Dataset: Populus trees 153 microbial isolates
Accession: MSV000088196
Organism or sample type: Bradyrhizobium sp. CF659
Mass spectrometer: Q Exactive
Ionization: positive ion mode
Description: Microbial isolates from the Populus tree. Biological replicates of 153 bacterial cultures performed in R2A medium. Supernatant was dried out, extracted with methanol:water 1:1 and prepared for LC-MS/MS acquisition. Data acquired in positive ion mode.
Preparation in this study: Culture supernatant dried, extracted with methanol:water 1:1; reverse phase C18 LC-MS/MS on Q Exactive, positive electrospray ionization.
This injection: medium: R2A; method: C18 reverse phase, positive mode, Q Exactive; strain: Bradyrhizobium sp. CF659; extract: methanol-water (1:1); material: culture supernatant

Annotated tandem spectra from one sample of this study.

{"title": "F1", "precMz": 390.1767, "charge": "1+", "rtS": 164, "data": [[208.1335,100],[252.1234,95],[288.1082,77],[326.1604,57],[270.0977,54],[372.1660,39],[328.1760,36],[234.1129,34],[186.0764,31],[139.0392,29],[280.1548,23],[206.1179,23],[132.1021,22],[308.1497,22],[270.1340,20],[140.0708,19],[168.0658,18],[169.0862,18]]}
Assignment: The ion is C17H28NO9+. Likely class: Carboxylic acids and derivatives. Estimated probability 0.99.
Assigned peaks: m/z 372.1660 C17H26NO8+ loss of H2O | m/z 328.1760 C16H26NO6+ loss of CH2O3 | m/z 326.1604 C16H24NO6+ loss of CH2O2 + H2O | m/z 308.1497 C16H22NO5+ loss of CH6O4 | m/z 288.1082 C12H18NO7+ | m/z 280.1548 C15H22NO4+ | m/z 270.1340 C13H20NO5+ | m/z 270.0977 C12H16NO6+ | m/z 252.1234 C13H18NO4+ | m/z 208.1335 C12H18NO2+ | m/z 206.1179 C12H16NO2+ | m/z 186.0764 C8H12NO4+ | m/z 169.0862 C9H13O3+ | m/z 168.0658 C8H10NO3+ | m/z 140.0708 C7H10NO2+ | m/z 139.0392 C7H7O3+ | m/z 132.1021 C6H14NO2+

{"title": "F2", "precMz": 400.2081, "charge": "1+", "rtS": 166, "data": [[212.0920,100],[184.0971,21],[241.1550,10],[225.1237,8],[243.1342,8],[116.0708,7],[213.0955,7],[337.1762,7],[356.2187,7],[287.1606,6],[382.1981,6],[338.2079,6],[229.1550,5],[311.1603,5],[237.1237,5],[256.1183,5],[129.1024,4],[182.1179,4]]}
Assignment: Likely formula C18H29N3O7 ([M+H]+, ion C18H30N3O7+). Estimated probability 0.88.
Assigned peaks: m/z 382.1981 C18H28N3O6+ loss of H2O | m/z 356.2187 C17H30N3O5+ loss of CO2 | m/z 338.2079 C17H28N3O4+ loss of CH2O3 | m/z 337.1762 C17H25N2O5+ loss of CH5NO2 | m/z 311.1603 C15H23N2O5+ loss of C3H7NO2 | m/z 287.1606 C13H23N2O5+ | m/z 256.1183 C12H18NO5+ | m/z 243.1342 C11H19N2O4+ | m/z 241.1550 C12H21N2O3+ | m/z 237.1237 C12H17N2O3+ | m/z 229.1550 C11H21N2O3+ | m/z 225.1237 C11H17N2O3+ | m/z 212.0920 C10H14NO4+ | m/z 184.0971 C9H14NO3+ | m/z 182.1179 C10H16NO2+ | m/z 116.0708 C5H10NO2+

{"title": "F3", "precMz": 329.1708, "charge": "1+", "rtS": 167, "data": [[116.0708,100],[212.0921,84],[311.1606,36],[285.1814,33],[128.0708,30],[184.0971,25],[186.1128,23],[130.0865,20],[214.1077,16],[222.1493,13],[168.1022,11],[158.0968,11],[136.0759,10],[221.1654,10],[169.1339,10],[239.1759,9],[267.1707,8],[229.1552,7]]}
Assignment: Likely formula C15H24N2O6 ([M+H]+, ion C15H25N2O6+). Estimated probability 0.87.
Assigned peaks: m/z 311.1606 C15H23N2O5+ loss of H2O | m/z 285.1814 C14H25N2O4+ loss of CO2 | m/z 267.1707 C14H23N2O3+ loss of CH2O3 | m/z 239.1759 C13H23N2O2+ loss of C2H2O4 | m/z 229.1552 C11H21N2O3+ | m/z 222.1493 C13H20NO2+ | m/z 221.1654 C13H21N2O+ | m/z 214.1077 C10H16NO4+ | m/z 212.0921 C10H14NO4+ | m/z 186.1128 C9H16NO3+ | m/z 184.0971 C9H14NO3+ | m/z 169.1339 C9H17N2O+ | m/z 168.1022 C9H14NO2+ | m/z 158.0968 C11H12N+ | m/z 136.0759 C8H10NO+ | m/z 130.0865 C6H12NO2+ | m/z 128.0708 C6H10NO2+ | m/z 116.0708 C5H10NO2+

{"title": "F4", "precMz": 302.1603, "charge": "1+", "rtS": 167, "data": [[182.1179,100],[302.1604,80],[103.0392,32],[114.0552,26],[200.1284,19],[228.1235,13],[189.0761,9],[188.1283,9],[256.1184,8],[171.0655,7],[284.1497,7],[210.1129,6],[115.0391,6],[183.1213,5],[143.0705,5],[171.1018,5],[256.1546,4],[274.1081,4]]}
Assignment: The ion is C14H24NO6+. Estimated probability 0.99.
Assigned peaks: m/z 302.1604 C14H24NO6+ precursor | m/z 284.1497 C14H22NO5+ loss of H2O | m/z 256.1546 C13H22NO4+ loss of CH2O2 | m/z 256.1184 C12H18NO5+ loss of C2H6O | m/z 228.1235 C11H18NO4+ loss of C3H6O2 | m/z 210.1129 C11H16NO3+ loss of C3H8O3 | m/z 200.1284 C10H18NO3+ | m/z 189.0761 C8H13O5+ | m/z 188.1283 C9H18NO3+ | m/z 182.1179 C10H16NO2+ | m/z 171.1018 C9H15O3+ | m/z 171.0655 C8H11O4+ | m/z 143.0705 C7H11O3+ | m/z 115.0391 C5H7O3+ | m/z 114.0552 C5H8NO2+ | m/z 103.0392 C4H7O3+

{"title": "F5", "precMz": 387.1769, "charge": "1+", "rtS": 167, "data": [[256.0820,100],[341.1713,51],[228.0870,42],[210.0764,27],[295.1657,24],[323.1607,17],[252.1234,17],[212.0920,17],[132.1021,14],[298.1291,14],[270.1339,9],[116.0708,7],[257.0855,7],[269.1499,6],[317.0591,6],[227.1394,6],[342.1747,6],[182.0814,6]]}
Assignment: Likely formula C17H26N2O8 ([M+H]+, ion C17H27N2O8+). Likely class: Carboxylic acids and derivatives. Estimated probability 0.97.
Assigned peaks: m/z 341.1713 C16H25N2O6+ loss of CH2O2 | m/z 323.1607 C16H23N2O5+ loss of CH2O2 + H2O | m/z 298.1291 C14H20NO6+ loss of C3H7NO2 | m/z 295.1657 C15H23N2O4+ loss of C2H4O4 | m/z 270.1339 C13H20NO5+ | m/z 269.1499 C13H21N2O4+ | m/z 256.0820 C11H14NO6+ | m/z 252.1234 C13H18NO4+ | m/z 228.0870 C10H14NO5+ | m/z 227.1394 C11H19N2O3+ | m/z 212.0920 C10H14NO4+ | m/z 210.0764 C10H12NO4+ | m/z 182.0814 C9H12NO3+ | m/z 132.1021 C6H14NO2+ | m/z 116.0708 C5H10NO2+

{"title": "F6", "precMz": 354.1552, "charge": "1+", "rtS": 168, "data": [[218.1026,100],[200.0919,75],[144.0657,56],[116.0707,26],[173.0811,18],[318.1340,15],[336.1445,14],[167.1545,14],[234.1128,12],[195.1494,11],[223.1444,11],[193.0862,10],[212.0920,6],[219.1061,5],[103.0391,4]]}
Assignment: Likely formula C17H23NO7 ([M+H]+, ion C17H24NO7+). Likely class: Carboxylic acids and derivatives. Estimated probability 0.99.
Assigned peaks: m/z 336.1445 C17H22NO6+ loss of H2O | m/z 318.1340 C17H20NO5+ loss of 2 H2O | m/z 234.1128 C13H16NO3+ | m/z 218.1026 C9H16NO5+ | m/z 212.0920 C10H14NO4+ | m/z 200.0919 C9H14NO4+ | m/z 193.0862 C11H13O3+ | m/z 173.0811 C8H13O4+ | m/z 144.0657 C6H10NO3+ | m/z 116.0707 C5H10NO2+ | m/z 103.0391 C4H7O3+

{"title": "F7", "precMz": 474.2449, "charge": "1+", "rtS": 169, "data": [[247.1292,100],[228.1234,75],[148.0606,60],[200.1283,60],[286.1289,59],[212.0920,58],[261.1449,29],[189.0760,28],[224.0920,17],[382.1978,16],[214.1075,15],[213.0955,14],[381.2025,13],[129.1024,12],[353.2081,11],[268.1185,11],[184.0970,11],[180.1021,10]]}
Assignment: Likely formula C21H35N3O9 ([M+H]+, ion C21H36N3O9+). Estimated probability 0.92.
Assigned peaks: m/z 382.1978 C18H28N3O6+ loss of C3H8O3 | m/z 381.2025 C19H29N2O6+ loss of C2H7NO3 | m/z 353.2081 C18H29N2O5+ | m/z 286.1289 C13H20NO6+ | m/z 268.1185 C13H18NO5+ | m/z 261.1449 C11H21N2O5+ | m/z 247.1292 C10H19N2O5+ | m/z 228.1234 C11H18NO4+ | m/z 224.0920 C11H14NO4+ | m/z 214.1075 C10H16NO4+ | m/z 212.0920 C10H14NO4+ | m/z 200.1283 C10H18NO3+ | m/z 189.0760 C8H13O5+ | m/z 184.0970 C9H14NO3+ | m/z 180.1021 C10H14NO2+ | m/z 148.0606 C5H10NO4+

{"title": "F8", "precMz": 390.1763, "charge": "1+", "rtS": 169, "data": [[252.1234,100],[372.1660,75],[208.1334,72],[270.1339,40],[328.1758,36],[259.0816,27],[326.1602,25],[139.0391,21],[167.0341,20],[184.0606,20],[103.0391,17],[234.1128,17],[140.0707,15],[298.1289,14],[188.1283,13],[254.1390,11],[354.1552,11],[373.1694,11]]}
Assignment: The ion is C17H28NO9+. Likely class: Carboxylic acids and derivatives. Estimated probability 0.99.
Assigned peaks: m/z 372.1660 C17H26NO8+ loss of H2O | m/z 354.1552 C17H24NO7+ loss of 2 H2O | m/z 328.1758 C16H26NO6+ loss of CH2O3 | m/z 326.1602 C16H24NO6+ loss of CH2O2 + H2O | m/z 298.1289 C14H20NO6+ loss of C3H8O3 | m/z 270.1339 C13H20NO5+ | m/z 259.0816 C11H15O7+ | m/z 254.1390 C13H20NO4+ | m/z 252.1234 C13H18NO4+ | m/z 208.1334 C12H18NO2+ | m/z 188.1283 C9H18NO3+ | m/z 184.0606 C8H10NO4+ | m/z 167.0341 C8H7O4+ | m/z 140.0707 C7H10NO2+ | m/z 139.0391 C7H7O3+ | m/z 103.0391 C4H7O3+
